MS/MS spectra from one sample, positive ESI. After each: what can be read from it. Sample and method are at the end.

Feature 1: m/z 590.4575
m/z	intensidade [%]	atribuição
60.0813	4
86.0966	11	C5H12N+
104.1071	100	C5H14NO+
124.9999	6	C2H6O4P+
184.0735	13	C5H15NO4P+
409.3469	4
590.4554	9	precursor
Annotation: The ion is C32H65NO6P+. Likely class: Glycerophospholipids. RT = 5.5 min

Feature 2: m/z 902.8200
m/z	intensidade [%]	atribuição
57.0703	16	C4H9+
67.0546	23	C5H7+
69.0703	28	C5H9+
71.0859	5	C5H11+
79.0545	5	C6H7+
81.0701	27	C6H9+
83.0856	20	C6H11+
86.0965	27	C5H12N+
93.0700	7	C7H9+
95.0855	33	C7H11+
97.1012	19	C7H13+
107.0856	6	C8H11+
109.1012	14	C8H13+
111.1168	5	C8H15+
121.1014	15
135.1167	14
146.9819	15
184.0734	100	C9H12O4+•
265.2518	5	C18H33O+
325.0006	7
603.5352	47	C39H71O4+
604.5380	14
Annotation: Level 4: C57H108NO6+. RT = 7.7 min

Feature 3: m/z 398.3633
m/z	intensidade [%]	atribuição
57.0704	45	C4H9+
67.0547	20	C5H7+
69.0702	28	C5H9+
71.0859	38	C5H11+
81.0701	49	C6H9+
83.0858	41	C6H11+
85.1013	26	C6H13+
93.0701	17	C7H9+
95.0492	68	C6H7O+
95.0856	63	C7H11+
97.1013	38	C7H13+
107.0856	29	C8H11+
109.1013	42	C8H13+
121.1014	27
123.1170	17	C9H15+
135.0804	32	C9H11O+
135.1169	21
177.0912	17
273.2205	17
345.3158	18	C24H41O+ loss of 2 H2O + NH3
363.3263	100	C24H43O2+ loss of H2O + NH3
381.3341	25
Annotation: Tentative composition C24H48NO3+. RT = 6.0 min

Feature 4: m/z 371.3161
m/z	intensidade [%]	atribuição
55.0548	18	C4H7+
57.0704	31	C4H9+
67.0546	36	C5H7+
69.0703	52	C5H9+
71.0859	21	C5H11+
81.0701	74	C6H9+
83.0857	59	C6H11+
93.0700	28	C7H9+
95.0856	100	C7H11+
97.1013	54	C7H13+
107.0856	26	C8H11+
109.1013	71	C8H13+
111.1169	25	C8H15+
121.1012	43
123.1169	39	C9H15+
135.1168	28
137.1324	16	C10H17+
149.1325	17	C11H17+
317.2838	18
325.3100	65
326.3131	32
335.2941	46	C22H39O2+ loss of 2 H2O
Annotation: Level 3: related to FA 22:1, with +O2 (+31.9898 Da). That gives C22H42O4 ([M+H]+). Likely change: two more oxygens. The formula is firmer than the structure. RT = 5.5 min

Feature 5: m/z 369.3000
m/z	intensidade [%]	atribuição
57.0704	47	C4H9+
67.0547	42	C5H7+
69.0703	46	C5H9+
71.0859	37	C5H11+
81.0701	76	C6H9+
83.0857	58	C6H11+
93.0700	44	C7H9+
95.0856	100	C7H11+
97.1013	55	C7H13+
107.0856	36	C8H11+
109.1013	63	C8H13+
119.0857	26	C9H11+
121.1013	71
123.1169	30	C9H15+
133.1013	25
135.1169	51
149.1328	25	C11H17+
305.2832	31	C21H37O+ loss of CH2O2 + H2O
333.2788	95	C22H37O2+ loss of 2 H2O
335.2947	27
351.2895	30	C22H39O3+ loss of H2O
369.3014	25	precursor
Annotation: The ion is C22H41O4+. RT = 5.6 min

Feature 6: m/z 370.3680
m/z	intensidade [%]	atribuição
55.0549	23	C4H7+
57.0705	55	C4H9+
69.0703	61	C5H9+
71.0859	43	C5H11+
81.0702	31	C6H9+
83.0857	81	C6H11+
85.1014	32	C6H13+
91.0575	21
93.0701	22	C7H9+
95.0855	42	C7H11+
97.1012	83	C7H13+
107.0857	12	C8H11+
109.1014	38	C8H13+
111.0804	37	C7H11O+
111.1169	43	C8H15+
121.1011	23
123.1164	12	C9H15+
125.1328	11	C9H17+
135.1169	28
149.1320	12	C11H17+
352.3579	24	C23H46NO+ loss of H2O
370.3677	100	precursor
Annotation: The ion is C23H48NO2+. Likely class: Fatty Acyls. RT = 6.4 min

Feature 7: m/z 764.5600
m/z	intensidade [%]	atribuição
57.0704	8	C4H9+
81.0701	25	C6H9+
93.0699	16	C7H9+
95.0856	20	C7H11+
99.0440	19	C5H7O2+
107.0856	24	C8H11+
109.0650	15	C7H9O+
109.1013	20	C8H13+
121.1014	24
133.1013	16
135.1168	19
145.1012	16	C11H13+
147.1168	19	C11H15+
149.0961	15	C10H13O+
151.1119	21	C10H15O+
159.1167	20	C12H15+
165.0900	11
167.1069	21	C10H15O2+
183.1020	16	C10H15O3+
184.0732	36	C5H15NO4P+
395.3681	17	C29H47+
764.5660	100	precursor
Annotation: Lipid: PC O-36:6 (C44H78NO7P, [M+H]+). RT = 6.8 min

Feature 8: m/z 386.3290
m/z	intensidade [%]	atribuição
57.0705	44	C4H9+
67.0547	33	C5H7+
69.0703	48	C5H9+
71.0860	38	C5H11+
81.0702	81	C6H9+
83.0858	54	C6H11+
85.1013	24	C6H13+
93.0701	43	C7H9+
95.0857	98	C7H11+
97.1013	66	C7H13+
107.0857	27	C8H11+
109.1013	68	C8H13+
111.1170	27	C8H15+
119.0858	23	C9H11+
121.1014	47
123.1170	32	C9H15+
133.1012	25
135.1170	31
305.2835	37	C21H37O+ loss of CH7NO3
333.2790	56	C22H37O2+ loss of 2 H2O + NH3
351.2898	100	C22H39O3+ loss of H2O + NH3
369.3009	28	C22H41O4+ loss of NH3
Annotation: C22H44NO4+; most likely C22H40O4 as [M+NH4]+. No structure assigned. RT = 5.6 min

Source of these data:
Sample origin: Homo sapiens
Instrument: Q Exactive
Preparation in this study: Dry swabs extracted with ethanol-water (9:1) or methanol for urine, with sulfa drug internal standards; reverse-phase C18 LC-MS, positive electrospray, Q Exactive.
Sample: method: C18 positive ESI, Q Exactive; extract: ethanol-water (9:1); material: vagina; clinical group: healthy
Project: Amerindians UrbanizationGradient
